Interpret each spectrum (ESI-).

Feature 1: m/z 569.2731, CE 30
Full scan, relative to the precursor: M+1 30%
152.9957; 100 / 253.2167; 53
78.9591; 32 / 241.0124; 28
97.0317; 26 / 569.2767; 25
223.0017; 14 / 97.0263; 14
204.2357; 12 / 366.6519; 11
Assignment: lysophosphatidylinositol; LPI 16:1; C25H47O12P; [M-H]-. Double-bond position and branching are not determined. Retention 8.1 min.
Peak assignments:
  569.2767 precursor
  253.2167 C16H29O2-
  223.0017 C6H8O7P-
  152.9957 C3H6O5P-
  78.9591 O3P-

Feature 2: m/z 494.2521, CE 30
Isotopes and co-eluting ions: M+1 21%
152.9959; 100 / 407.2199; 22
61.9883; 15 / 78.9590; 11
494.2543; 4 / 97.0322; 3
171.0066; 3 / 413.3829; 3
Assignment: The ion is C22H41NO9P-. Class: Glycerophospholipids. (p = 1.00). Retention 8.1 min.
Peak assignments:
  494.2543 precursor
  407.2199 C19H36O7P- (C3H5NO2 lost)
  152.9959 C3H6O5P-
  78.9590 O3P-

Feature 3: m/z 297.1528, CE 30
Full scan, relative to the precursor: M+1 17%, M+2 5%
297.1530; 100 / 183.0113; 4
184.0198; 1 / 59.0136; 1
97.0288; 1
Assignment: Ion C16H25O3S-, likely [M-H]- of C16H26O3S; structure open. Class: Benzene and substituted derivatives. (p = 0.99). Retention 8.1 min.
Peak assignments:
  297.1530 precursor
  184.0198 C8H8O3S-•
  183.0113 C8H7O3S- (C8H18 lost)
  97.0288 C5H5O2-
  59.0136 C2H3O2-
Candidates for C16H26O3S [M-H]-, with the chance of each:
  4-decan-2-ylbenzenesulfonic acid, CCCCCCCCC(C)c1ccc(S(=O)(=O)O)cc1 (0.05)
  4-decan-3-ylbenzenesulfonic acid, CCCCCCCC(CC)c1ccc(S(=O)(=O)O)cc1 (0.05)
  something else (0.90)

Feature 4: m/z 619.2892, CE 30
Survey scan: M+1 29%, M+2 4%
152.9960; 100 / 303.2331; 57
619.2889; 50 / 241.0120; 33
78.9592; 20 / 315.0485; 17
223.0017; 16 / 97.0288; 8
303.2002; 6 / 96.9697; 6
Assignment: lysophosphatidylinositol; LPI 20:4; C29H49O12P; [M-H]-. Retention 8.3 min.
Peak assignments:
  619.2889 precursor
  315.0485 C9H16O10P-
  303.2331 C20H31O2-
  241.0120 C6H10O8P-
  223.0017 C6H8O7P-
  152.9960 C3H6O5P-
  97.0288 C5H5O2-
  96.9697 H2O4P-
  78.9592 O3P-

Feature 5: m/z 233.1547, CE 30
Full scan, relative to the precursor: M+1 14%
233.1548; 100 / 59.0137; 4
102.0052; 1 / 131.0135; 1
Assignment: The ion is C15H21O2-. (p = 0.95). Retention 8.3 min.
Peak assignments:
  233.1548 precursor
  59.0137 C2H3O2- (C13H18 lost)

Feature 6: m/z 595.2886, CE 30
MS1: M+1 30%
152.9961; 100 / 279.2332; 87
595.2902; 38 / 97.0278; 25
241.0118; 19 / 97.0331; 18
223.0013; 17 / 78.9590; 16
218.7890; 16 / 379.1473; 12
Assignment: [M-H]- of LPI 18:2, C27H49O12P (rule-based lipid annotation). The chain is known only by its carbons and double bonds. Retention 8.3 min.
Peak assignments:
  595.2902 precursor
  279.2332 C18H31O2-
  241.0118 C6H10O8P-
  223.0013 C6H8O7P-
  152.9961 C3H6O5P-
  78.9590 O3P-

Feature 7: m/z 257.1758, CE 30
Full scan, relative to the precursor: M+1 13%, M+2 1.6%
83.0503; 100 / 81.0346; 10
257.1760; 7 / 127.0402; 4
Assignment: Ion C14H25O4-, likely [M-H]- of C14H26O4; structure open. (p = 1.00). Retention 8.4 min.
Peak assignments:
  257.1760 precursor
  83.0503 C5H7O- (C9H18O3 lost)
  81.0346 C5H5O- (C9H20O3 lost)

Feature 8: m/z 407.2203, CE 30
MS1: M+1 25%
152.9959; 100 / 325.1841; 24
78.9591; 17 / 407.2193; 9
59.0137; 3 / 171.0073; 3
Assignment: Lipid LPA 16:1 (C19H37O7P, [M-H]-); chains and positions are not fixed. (p = 0.92). Retention 8.4 min.
Peak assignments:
  407.2193 precursor
  152.9959 C3H6O5P-
  78.9591 O3P-

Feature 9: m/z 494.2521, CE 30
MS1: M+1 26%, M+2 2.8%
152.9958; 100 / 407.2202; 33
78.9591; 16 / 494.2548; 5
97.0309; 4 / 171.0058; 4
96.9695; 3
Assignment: Lipid LPS 16:1 (C22H42NO9P, [M-H]-); chains and positions are not fixed. (p = 0.90). Retention 8.4 min.
Peak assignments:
  494.2548 precursor
  407.2202 C19H36O7P- (C3H5NO2 lost)
  152.9958 C3H6O5P-
  78.9591 O3P-

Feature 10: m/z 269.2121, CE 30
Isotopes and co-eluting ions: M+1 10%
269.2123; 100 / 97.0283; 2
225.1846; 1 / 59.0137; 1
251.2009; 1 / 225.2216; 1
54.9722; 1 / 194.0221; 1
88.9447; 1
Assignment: Ion formula probably C16H29O3-. (p = 0.72). Retention 8.5 min.
Peak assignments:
  269.2123 precursor
  251.2009 C16H27O2- (H2O lost)
  225.2216 C15H29O- (CO2 lost)
  225.1846 C14H25O2- (C2H4O lost)
  97.0283 C5H5O2- (C11H24O lost)
  59.0137 C2H3O2-

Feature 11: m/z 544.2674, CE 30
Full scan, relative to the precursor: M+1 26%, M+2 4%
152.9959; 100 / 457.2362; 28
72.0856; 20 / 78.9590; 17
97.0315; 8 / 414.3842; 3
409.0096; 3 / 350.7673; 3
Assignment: Lipid LPS 20:4 (C26H44NO9P, [M-H]-); chains and positions are not fixed. (p = 0.92). Retention 8.6 min.
Peak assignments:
  457.2362 C23H38O7P- (C3H5NO2 lost)
  152.9959 C3H6O5P-
  78.9590 O3P-

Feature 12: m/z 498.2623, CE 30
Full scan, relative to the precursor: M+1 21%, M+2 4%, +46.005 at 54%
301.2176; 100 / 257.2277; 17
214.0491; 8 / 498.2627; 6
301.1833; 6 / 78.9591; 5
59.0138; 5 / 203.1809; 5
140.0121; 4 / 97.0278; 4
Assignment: [M-H]- of LPE 20:5, C25H42NO7P (rule-based lipid annotation). The chain is known only by its carbons and double bonds. Retention 8.6 min.
Peak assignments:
  498.2627 precursor
  301.2176 C20H29O2- (C5H12NO5P lost)
  257.2277 C19H29-
  214.0491 C5H13NO6P-
  203.1809 C15H23-
  140.0121 C2H7NO4P-
  78.9591 O3P-
  59.0138 C2H3O2-

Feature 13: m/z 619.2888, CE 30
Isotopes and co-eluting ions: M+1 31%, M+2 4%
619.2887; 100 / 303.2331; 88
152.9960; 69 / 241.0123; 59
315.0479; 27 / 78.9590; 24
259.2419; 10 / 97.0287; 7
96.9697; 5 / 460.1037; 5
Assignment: LPI 20:4, C29H49O12P, [M-H]-; lysophosphatidylinositol by its class-specific fragments. The chain is known only by its carbons and double bonds. Retention 8.6 min.
Peak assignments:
  619.2887 precursor
  315.0479 C9H16O10P-
  303.2331 C20H31O2-
  259.2419 C19H31-
  241.0123 C6H10O8P-
  152.9960 C3H6O5P-
  97.0287 C5H5O2-
  96.9697 H2O4P-
  78.9590 O3P-

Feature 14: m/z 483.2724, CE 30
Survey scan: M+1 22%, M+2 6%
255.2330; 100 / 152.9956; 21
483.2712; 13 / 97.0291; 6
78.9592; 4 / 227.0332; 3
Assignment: [M-H]- of LPG 16:0, C22H45O9P (rule-based lipid annotation). Retention 8.6 min.
Peak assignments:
  483.2712 precursor
  255.2330 C16H31O2-
  152.9956 C3H6O5P-
  97.0291 C5H5O2-

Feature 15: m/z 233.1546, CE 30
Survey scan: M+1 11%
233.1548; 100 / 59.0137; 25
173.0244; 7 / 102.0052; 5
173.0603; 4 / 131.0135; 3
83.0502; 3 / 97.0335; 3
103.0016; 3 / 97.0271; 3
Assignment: The ion is C15H21O2-. (p = 0.97). Retention 8.7 min.
Peak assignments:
  233.1548 precursor
  83.0502 C5H7O- (C10H14O lost)
  59.0137 C2H3O2- (C13H18 lost)

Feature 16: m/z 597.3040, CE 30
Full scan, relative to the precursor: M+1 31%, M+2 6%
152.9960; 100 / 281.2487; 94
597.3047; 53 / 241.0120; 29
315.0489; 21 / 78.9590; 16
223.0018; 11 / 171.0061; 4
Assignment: Level 3: LPI 18:1 | C27H51O12P | [M-H]-. Retention 8.7 min.
Peak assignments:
  597.3047 precursor
  281.2487 C18H33O2-
  241.0120 C6H10O8P-
  223.0018 C6H8O7P-
  171.0061 C3H8O6P-
  152.9960 C3H6O5P-
  78.9590 O3P-

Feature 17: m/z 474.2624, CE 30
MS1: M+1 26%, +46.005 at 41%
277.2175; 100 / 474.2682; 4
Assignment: [M-H]- of LPE 18:3, C23H42NO7P (rule-based lipid annotation). The chain is known only by its carbons and double bonds. Retention 8.7 min.
Peak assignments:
  474.2682 precursor
  277.2175 C18H29O2- (C5H12NO5P lost)

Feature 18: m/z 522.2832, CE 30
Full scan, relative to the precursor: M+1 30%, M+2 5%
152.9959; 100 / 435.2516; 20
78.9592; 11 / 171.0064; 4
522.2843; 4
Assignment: Lipid LPS 18:1 (C24H46NO9P, [M-H]-); chains and positions are not fixed. (p = 0.93). Retention 8.7 min.
Peak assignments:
  522.2843 precursor
  435.2516 C21H40O7P- (C3H5NO2 lost)
  171.0064 C3H8O6P-
  152.9959 C3H6O5P-
  78.9592 O3P-

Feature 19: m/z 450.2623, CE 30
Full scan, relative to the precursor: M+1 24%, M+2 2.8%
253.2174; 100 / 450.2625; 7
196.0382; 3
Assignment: Lipid: LPE 16:1 (C21H42NO7P, [M-H]-). Retention 8.8 min.
Peak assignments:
  450.2625 precursor
  253.2174 C16H29O2- (C5H12NO5P lost)

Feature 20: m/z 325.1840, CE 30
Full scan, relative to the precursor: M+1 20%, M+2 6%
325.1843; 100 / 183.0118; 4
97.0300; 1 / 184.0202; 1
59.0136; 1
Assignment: Ion C18H29O3S-, likely [M-H]- of C18H30O3S; structure open. Class: Benzene and substituted derivatives. (p = 0.96). Retention 8.9 min.
Peak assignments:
  325.1843 precursor
  184.0202 C8H8O3S-•
  183.0118 C8H7O3S- (C10H22 lost)
  97.0300 C5H5O2-
  59.0136 C2H3O2-
Candidates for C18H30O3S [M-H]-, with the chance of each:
  4-dodecan-3-ylbenzenesulfonic acid, CCCCCCCCCC(CC)c1ccc(S(=O)(=O)O)cc1 (0.17)
  4-dodecan-2-ylbenzenesulfonic acid, CCCCCCCCCCC(C)c1ccc(S(=O)(=O)O)cc1 (0.11)
  Dodecylbenzenesulfonic acid, CCCCCCCCCCCCc1ccc(S(=O)(=O)O)cc1 (0.11)
  4-dodecan-4-ylbenzenesulfonic acid, CCCCCCCCC(CCC)c1ccc(S(=O)(=O)O)cc1 (0.04)
  4-dodecan-5-ylbenzenesulfonic acid, CCCCCCCC(CCCC)c1ccc(S(=O)(=O)O)cc1 (0.03)
  something else (0.54)

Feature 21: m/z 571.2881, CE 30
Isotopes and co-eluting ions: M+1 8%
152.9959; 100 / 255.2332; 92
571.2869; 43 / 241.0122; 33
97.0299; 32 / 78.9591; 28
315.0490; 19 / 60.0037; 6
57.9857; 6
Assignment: [M-H]- of LPI 16:0, C25H49O12P (rule-based lipid annotation). The spectrum gives chain length, not branching or attachment site. Retention 8.9 min.
Peak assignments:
  571.2869 precursor
  315.0490 C9H16O10P-
  255.2332 C16H31O2-
  241.0122 C6H10O8P-
  152.9959 C3H6O5P-
  97.0299 C5H5O2-
  78.9591 O3P-

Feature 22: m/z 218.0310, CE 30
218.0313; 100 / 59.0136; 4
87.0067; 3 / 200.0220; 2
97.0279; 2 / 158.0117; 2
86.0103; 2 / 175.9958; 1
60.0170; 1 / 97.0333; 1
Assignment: No confident match or formula. Retention 8.9 min.

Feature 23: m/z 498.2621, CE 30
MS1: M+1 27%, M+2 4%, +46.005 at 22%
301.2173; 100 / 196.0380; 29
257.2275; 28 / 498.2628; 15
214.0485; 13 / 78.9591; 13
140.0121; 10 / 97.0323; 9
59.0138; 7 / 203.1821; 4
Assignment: Lipid: LPE 20:5 (C25H42NO7P, [M-H]-). Retention 9.0 min.
Peak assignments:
  498.2628 precursor
  301.2173 C20H29O2- (C5H12NO5P lost)
  257.2275 C19H29-
  214.0485 C5H13NO6P-
  196.0380 C5H11NO5P-
  140.0121 C2H7NO4P-
  78.9591 O3P-
  59.0138 C2H3O2-

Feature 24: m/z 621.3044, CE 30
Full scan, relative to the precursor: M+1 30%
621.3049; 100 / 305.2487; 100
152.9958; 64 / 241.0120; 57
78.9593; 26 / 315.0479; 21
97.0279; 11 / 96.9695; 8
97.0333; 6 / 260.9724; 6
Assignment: Fragments are those of a lysophosphatidylinositol. Mass fits LPI 20:3, C29H51O12P, as [M-H]-. Double-bond position and branching are not determined. Retention 9.0 min.
Peak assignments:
  621.3049 precursor
  315.0479 C9H16O10P-
  305.2487 C20H33O2-
  241.0120 C6H10O8P-
  152.9958 C3H6O5P-
  96.9695 H2O4P-
  78.9593 O3P-

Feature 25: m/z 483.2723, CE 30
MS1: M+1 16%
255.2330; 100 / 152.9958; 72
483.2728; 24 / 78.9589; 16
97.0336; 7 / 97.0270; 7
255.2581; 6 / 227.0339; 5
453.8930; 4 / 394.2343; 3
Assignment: lysophosphatidylglycerol; LPG 16:0; C22H45O9P; [M-H]-. The spectrum gives chain length, not branching or attachment site. Retention 9.0 min.
Peak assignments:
  483.2728 precursor
  255.2330 C16H31O2-
  152.9958 C3H6O5P-
  78.9589 O3P-

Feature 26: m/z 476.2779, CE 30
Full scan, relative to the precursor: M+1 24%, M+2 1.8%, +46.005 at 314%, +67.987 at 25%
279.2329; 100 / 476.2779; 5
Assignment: lysophosphatidylethanolamine; LPE 18:2; C23H44NO7P; [M-H]-. Retention 9.0 min.
Peak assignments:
  476.2779 precursor
  279.2329 C18H31O2- (C5H12NO5P lost)

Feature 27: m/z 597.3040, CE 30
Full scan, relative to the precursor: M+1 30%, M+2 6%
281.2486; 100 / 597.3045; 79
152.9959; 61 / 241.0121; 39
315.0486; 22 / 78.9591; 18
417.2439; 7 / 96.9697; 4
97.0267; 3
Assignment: [M-H]- of LPI 18:1, C27H51O12P (rule-based lipid annotation). The chain is known only by its carbons and double bonds. Retention 9.0 min.
Peak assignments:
  597.3045 precursor
  417.2439 C21H38O6P- (C6H12O6 lost)
  315.0486 C9H16O10P-
  281.2486 C18H33O2-
  241.0121 C6H10O8P-
  152.9959 C3H6O5P-
  78.9591 O3P-

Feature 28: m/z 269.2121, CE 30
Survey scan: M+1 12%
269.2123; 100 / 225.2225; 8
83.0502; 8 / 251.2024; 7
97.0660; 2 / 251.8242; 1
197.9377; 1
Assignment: The ion is C16H29O3-. Class: Fatty Acyls. (p = 1.00). Retention 9.0 min.
Peak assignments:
  269.2123 precursor
  251.2024 C16H27O2- (H2O lost)
  225.2225 C15H29O- (CO2 lost)
  97.0660 C6H9O- (C10H20O2 lost)
  83.0502 C5H7O- (C11H22O2 lost)

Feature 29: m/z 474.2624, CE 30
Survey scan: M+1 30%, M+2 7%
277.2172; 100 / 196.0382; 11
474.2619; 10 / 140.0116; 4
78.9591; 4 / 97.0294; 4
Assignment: LPE 18:3, C23H42NO7P, [M-H]-; lysophosphatidylethanolamine by its class-specific fragments. The chain is known only by its carbons and double bonds. Retention 9.0 min.
Peak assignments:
  474.2619 precursor
  277.2172 C18H29O2- (C5H12NO5P lost)
  196.0382 C5H11NO5P-
  140.0116 C2H7NO4P-
  78.9591 O3P-

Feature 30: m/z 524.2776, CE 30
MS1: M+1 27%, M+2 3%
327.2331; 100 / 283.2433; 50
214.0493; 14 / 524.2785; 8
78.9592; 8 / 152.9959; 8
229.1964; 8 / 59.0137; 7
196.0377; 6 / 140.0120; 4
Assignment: lysophosphatidylethanolamine; LPE 22:6; C27H44NO7P; [M-H]-. Double-bond position and branching are not determined. Retention 9.1 min.
Peak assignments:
  524.2785 precursor
  283.2433 C21H31-
  229.1964 C17H25-
  214.0493 C5H13NO6P-
  196.0377 C5H11NO5P-
  152.9959 C3H6O5P-
  78.9592 O3P-
  59.0137 C2H3O2-

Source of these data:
Source: Mus musculus
Mass spectrometer: Thermo Q Exactive Plus Orbitrap
Preparation in this study: Cell pellets extracted with methyl-tert-butyl ether in HCl/methanol with SPLASH lipid standards; organic phase dried. Reversed-phase C18 LC (Vanquish Horizon), Q Exactive Plus, positive and negative modes, ddMS2.
Material: Neuro2A cells
Time: 48 hours after transfection
Strain: N2A Piezo1 knockout cell line
Method: negative ionization, reversed phase lipidomics
Run details: chromatography: Reversed phase; Agilent InfinityLab Poroshell 120 EC-C18 (100 x 3mm,2.7um)
Title: Analysis of lipid profiles of N2A-Pz1-KO cells expressing tdTOMATO-vector (mock), TMEM120A, or TMEM120B
